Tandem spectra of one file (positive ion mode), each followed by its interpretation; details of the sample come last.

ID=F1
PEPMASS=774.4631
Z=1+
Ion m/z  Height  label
91.055  100  C7H7+
105.070  99  C8H9+
81.070  90  C6H9+
79.055  84  C6H7+
67.055  80  C5H7+
93.070  79  C7H9+
119.086  77  C9H11+
81.034  62  C5H5O+
133.101  51  C10H13+
55.055  48  C4H7+
95.086  46  C7H11+
107.086  40  C8H11+
131.085  40  C10H11+
95.050  36  C6H7O+
147.117  35  C11H15+
211.133  32  C12H19O3+
85.029  32  C4H5O2+
285.169  32
Result: C39H68NO14+; most likely C39H64O14 as [M+NH4]+. No structure assigned. Confidence 0.81. CE 27.5.

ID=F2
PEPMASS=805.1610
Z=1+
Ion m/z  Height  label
147.044  100  C9H7O2+
557.107  83  C30H21O11+
153.018  81  C7H5O4+
285.039  71  C15H9O6+
437.050  52  C22H13O10+
405.096  40  C23H17O7+
327.049  35  C17H11O7+
119.049  33  C8H7O+
303.049  31  C15H11O7+
353.028  27
805.158  21  C39H33O19+ (precursor)
329.030  19  C16H9O8+
311.018  17
431.076  16  C24H15O8+
91.055  15  C7H7+
243.028  9
455.057  9
411.070  8
Result: C39H33O19+; most likely C39H32O19 as [M+H]+. No structure assigned. Confidence 0.95. CE 27.5.

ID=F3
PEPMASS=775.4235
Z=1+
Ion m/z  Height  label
775.422  100  C40H64NaO13+ (precursor)
79.055  20  C6H7+
81.070  14  C6H9+
91.055  13  C7H7+
93.070  12  C7H9+
67.055  11  C5H7+
465.211  11
85.029  9  C4H5O2+
61.029  9  C2H5O2+
105.070  8  C8H9+
55.055  7  C4H7+
97.029  7  C5H5O2+
107.086  7  C8H11+
119.086  7  C9H11+
551.284  7
95.086  6  C7H11+
95.050  6  C6H7O+
133.102  6  C10H13+
Result: Formula only (level 4): C40H64O13, [M+Na]+. CE 27.5.

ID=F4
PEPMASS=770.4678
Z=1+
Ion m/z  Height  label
79.055  100  C6H7+
555.368  96
93.070  88  C7H9+
91.055  76  C7H7+
81.070  61  C6H9+
107.086  60  C8H11+
105.070  60  C8H9+
67.055  59  C5H7+
55.055  45  C4H7+
227.127  41  C12H19O4+
119.086  36  C9H11+
281.174  36  C16H25O4+
275.200  33  C18H27O2+
95.086  33  C7H11+
147.117  32  C11H15+
69.071  29  C5H9+
145.101  28  C11H13+
97.102  27  C7H13+
Result: Formula C40H64O13 ([M+NH4]+), rings plus double bonds: 9. No structure assigned. CE 27.5.

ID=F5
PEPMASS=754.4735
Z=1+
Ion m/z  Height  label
91.055  100  C7H7+
93.070  89  C7H9+
105.070  87  C8H9+
79.055  84  C6H7+
119.086  62  C9H11+
539.372  59
81.070  57  C6H9+
67.055  56  C5H7+
147.117  48  C11H15+
259.205  41  C18H27O+
281.174  40
95.086  39  C7H11+
133.101  34  C10H13+
107.086  30  C8H11+
333.242  29  C21H33O3+
161.132  25  C12H17+
55.055  25  C4H7+
95.049  24  C6H7O+
Result: Formula only (level 4): C40H64O12, [M+NH4]+. CE 27.5.

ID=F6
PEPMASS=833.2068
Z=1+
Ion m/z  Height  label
271.059  100  C15H11O5+
257.044  15  C14H9O5+
121.028  15  C7H5O2+
107.049  13  C7H7O+
231.065  11  C13H11O4+
243.065  10  C14H11O4+
501.117  10  C28H21O9+
147.044  9  C9H7O2+
123.044  6  C7H7O2+
215.070  6  C13H11O3+
119.049  5  C8H7O+
679.145  5  C37H27O13+
409.091  5  C22H17O8+
149.023  5  C8H5O3+
395.112  4  C22H19O7+
697.150  4  C44H25O9+
197.059  4
285.074  4
Result: C45H37O16+; most likely C45H36O16 as [M+H]+. No structure assigned. Class: Flavonoids. Confidence 0.96. CE 27.5.

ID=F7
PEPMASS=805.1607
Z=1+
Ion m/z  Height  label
147.044  100  C9H7O2+
153.018  83  C7H5O4+
557.107  69  C30H21O11+
285.039  67  C15H9O6+
437.049  52  C22H13O10+
119.049  38  C8H7O+
137.060  36  C8H9O2+
405.096  35  C23H17O7+
303.049  33  C15H11O7+
327.049  32  C17H11O7+
353.028  22
329.029  19  C16H9O8+
805.160  19  C39H33O19+ (precursor)
91.055  17  C7H7+
431.076  14  C24H15O8+
311.020  14
297.039  9  C16H9O6+
455.060  7  C22H15O11+
Result: C39H33O19+; most likely C39H32O19 as [M+H]+. No structure assigned. Confidence 0.95. CE 27.5.

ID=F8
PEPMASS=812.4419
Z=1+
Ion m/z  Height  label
79.055  100  C6H7+
81.070  100  C6H9+
91.055  91  C7H7+
283.153  81  C15H23O5+
105.070  77  C8H9+
93.070  73  C7H9+
67.055  71  C5H7+
131.086  66  C10H11+
117.070  56  C9H9+
107.086  49  C8H11+
95.050  47  C6H7O+
107.049  44  C7H7O+
597.338  41
119.085  41  C9H11+
615.353  39  C35H51O9+
83.050  37  C5H7O+
145.102  31  C11H13+
95.086  30  C7H11+
Result: Ion formula C41H66NO15+; adduct and structure open. Confidence 0.94. CE 27.5.

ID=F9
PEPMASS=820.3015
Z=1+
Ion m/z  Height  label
137.060  100  C8H9O2+
175.075  19  C11H11O2+
131.049  14  C9H7O+
163.075  12  C10H11O2+
81.034  10  C5H5O+
187.075  9  C12H11O2+
85.029  9  C4H5O2+
103.054  9  C8H7+
205.086  7  C12H13O3+
161.060  6  C10H9O2+
119.050  6  C8H7O+
109.029  5  C6H5O2+
127.039  5  C6H7O3+
151.039  5  C8H7O3+
69.034  4  C4H5O+
122.036  4
199.075  4  C13H11O2+
519.197  4
Result: C39H50NO18+; most likely C39H46O18 as [M+NH4]+. No structure assigned. Class: Lignan glycosides. Confidence 0.95. CE 27.5.

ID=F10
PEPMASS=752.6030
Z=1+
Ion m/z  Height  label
236.149  100  C10H22NO5+
734.592  83  C44H80NO7+ (H2O lost)
58.066  30  C3H8N+
474.378  17  C26H52NO6+
144.102  15  C7H14NO2+
59.074  11
60.082  11  C3H10N+
456.368  9  C26H50NO5+
57.034  6  C3H5O+
57.071  5  C4H9+
162.112  5  C7H16NO3+
496.362  5  C28H50NO6+
75.045  4  C3H7O2+
735.599  4
478.353  4
87.045  4
67.055  3
95.086  3
Result: Best ion formula, uncertain: C44H82NO8+. Confidence 0.63. CE 27.5.

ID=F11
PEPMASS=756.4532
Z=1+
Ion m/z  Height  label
559.362  100  C33H51O7+
349.237  79  C21H33O4+
541.351  76
81.070  70  C6H9+
105.070  70  C8H9+
275.201  66  C18H27O2+
67.055  60  C5H7+
79.055  53  C6H7+
91.055  52  C7H7+
81.034  48  C5H5O+
93.070  45  C7H9+
131.086  38  C10H11+
119.085  38  C9H11+
95.086  36  C7H11+
147.117  33  C11H15+
95.049  33  C6H7O+
133.101  32  C10H13+
107.086  30  C8H11+
Result: C39H66NO13+; most likely C39H62O13 as [M+NH4]+. No structure assigned. Confidence 0.91. CE 27.5.

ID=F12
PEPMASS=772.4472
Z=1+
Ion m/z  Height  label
93.070  100  C7H9+
79.055  98  C6H7+
91.055  89  C7H7+
81.070  85  C6H9+
67.055  82  C5H7+
105.070  81  C8H9+
119.086  61  C9H11+
283.154  56  C15H23O5+
55.055  52  C4H7+
107.086  50  C8H11+
95.086  41  C7H11+
477.283  40
133.101  39  C10H13+
541.352  35
163.112  35  C11H15O+
145.101  35  C11H13+
117.070  31  C9H9+
69.071  31  C5H9+
Result: C39H66NO14+; most likely C39H62O14 as [M+NH4]+. No structure assigned. Confidence 0.80. CE 27.5.

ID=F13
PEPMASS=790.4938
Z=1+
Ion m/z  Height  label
543.367  100
91.055  75  C7H7+
105.070  74  C8H9+
93.070  74  C7H9+
67.055  72  C5H7+
79.055  71  C6H7+
81.034  67
119.086  62  C9H11+
81.070  58  C6H9+
55.055  46  C4H7+
525.358  46
95.086  43  C7H11+
107.086  40  C8H11+
131.085  38  C10H11+
145.101  35  C11H13+
133.101  35  C10H13+
95.050  33  C6H7O+
121.101  29  C9H13+
Result: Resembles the [M+NH4]+ spectrum of 26-(Hexopyranosyloxy)-1,21-dihydroxy-9,19-cyclolanost-24-en-3-yl hexopyranoside (CC(=CCCC(CO)C1CCC2(C)C3CCC4C(C)(C)C(OC5OC(CO)C(O)C(O)C5O)CC(O)C45CC35CCC12C)COC1OC(CO)C(O)C(O)C1O, m/z 816.5104); the precursor differs by -C2H2. (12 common, 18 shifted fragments) Formula C40H68O14, [M+NH4]+. The formula is firmer than the structure. CE 27.5.

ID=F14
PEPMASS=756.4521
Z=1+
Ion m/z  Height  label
559.363  100  C33H51O7+
541.352  78
91.055  66  C7H7+
105.070  62  C8H9+
81.071  61  C6H9+
93.070  58  C7H9+
275.201  58  C18H27O2+
79.055  56  C6H7+
81.034  53  C5H5O+
67.055  48  C5H7+
349.236  38
119.086  37  C9H11+
131.085  37  C10H11+
95.086  34  C7H11+
107.086  33  C8H11+
95.050  32  C6H7O+
133.101  31  C10H13+
55.055  29  C4H7+
Result: C39H66NO13+; most likely C39H62O13 as [M+NH4]+. No structure assigned. Confidence 0.92. CE 27.5.

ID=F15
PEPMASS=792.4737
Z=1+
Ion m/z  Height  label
81.070  100  C6H9+
67.055  78  C5H7+
479.299  67
81.034  66  C5H5O+
91.055  61  C7H7+
79.055  61  C6H7+
93.070  58  C7H9+
193.122  45  C12H17O2+
105.070  43  C8H9+
559.362  43
119.086  40  C9H11+
107.086  39  C8H11+
85.029  35  C4H5O2+
83.086  35  C6H11+
133.101  34  C10H13+
55.055  34  C4H7+
95.086  33  C7H11+
211.133  32  C12H19O3+
Result: C39H70NO15+; most likely C39H66O15 as [M+NH4]+. No structure assigned. Confidence 0.94. CE 27.5.

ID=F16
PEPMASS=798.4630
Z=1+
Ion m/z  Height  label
91.055  100  C7H7+
283.154  91  C15H23O5+
117.070  75  C9H9+
93.070  74  C7H9+
79.055  73  C6H7+
67.055  62  C5H7+
105.070  61  C8H9+
131.085  58  C10H11+
81.070  56  C6H9+
145.101  50  C11H13+
129.070  47  C10H9+
119.086  38  C9H11+
107.086  37  C8H11+
95.086  35  C7H11+
141.070  30  C11H9+
57.034  29  C3H5O+
81.034  28  C5H5O+
95.050  28  C6H7O+
Result: C41H68NO14+; most likely C41H64O14 as [M+NH4]+. No structure assigned. Confidence 0.76. CE 27.5.

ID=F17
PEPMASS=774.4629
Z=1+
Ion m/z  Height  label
81.070  100  C6H9+
91.055  100  C7H7+
95.049  95  C6H7O+
81.034  91  C5H5O+
79.055  90  C6H7+
105.070  87  C8H9+
67.055  83  C5H7+
119.086  76  C9H11+
93.070  72  C7H9+
55.055  68  C4H7+
285.169  64
577.373  63  C33H53O8+
559.361  58
211.132  58  C12H19O3+
83.086  55  C6H11+
193.122  47  C12H17O2+
95.086  47  C7H11+
133.101  46  C10H13+
Result: C39H68NO14+; most likely C39H64O14 as [M+NH4]+. No structure assigned. Confidence 0.93. CE 27.5.

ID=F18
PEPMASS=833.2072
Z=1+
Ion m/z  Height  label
271.060  100  C15H11O5+
257.044  15  C14H9O5+
121.028  15  C7H5O2+
517.113  11  C28H21O10+
107.050  9  C7H7O+
163.039  8  C9H7O3+
139.039  7  C7H7O3+
231.065  7  C13H11O4+
287.055  6  C15H11O6+
393.098  6  C22H17O7+
123.044  6  C7H7O2+
135.044  6  C8H7O2+
215.069  6  C13H11O3+
243.064  6
147.044  5  C9H7O2+
149.023  5  C8H5O3+
663.149  5  C37H27O12+
681.162  5  C37H29O13+
Result: C45H37O16+; most likely C45H36O16 as [M+H]+. No structure assigned. Class: Flavonoids. Confidence 0.95. CE 27.5.

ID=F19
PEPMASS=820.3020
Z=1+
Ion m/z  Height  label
137.060  100  C8H9O2+
175.075  13  C11H11O2+
205.086  9  C12H13O3+
81.034  5  C5H5O+
235.096  5  C13H15O4+
217.086  4
187.075  3
122.036  3
Result: C39H50NO18+; most likely C39H46O18 as [M+NH4]+. No structure assigned. Confidence 0.95. CE 27.5.

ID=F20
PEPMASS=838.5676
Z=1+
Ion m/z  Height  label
67.055  100  C5H7+
93.070  90  C7H9+
81.070  86  C6H9+
79.055  76  C6H7+
91.055  64  C7H7+
95.086  58  C7H11+
529.385  52
335.257  49  C21H35O3+
69.071  46  C5H9+
105.070  37  C8H9+
107.086  34  C8H11+
313.273  32
609.451  30
133.101  25  C10H13+
109.101  24  C8H13+
121.101  24  C9H13+
349.237  24  C21H33O4+
119.086  23  C9H11+
Result: sulfoquinovosyldiacylglycerol; SQDG 34:1; C43H80O12S; [M+NH4]+. Sum composition; the individual chains are not resolved. CE 27.5.

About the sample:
Species named by the depositors: Alsophila spinulosa
Instrument: Q Exactive
Study: Reference metabolome of Alsophila spinulosa, several tissues, redundant spectra removed
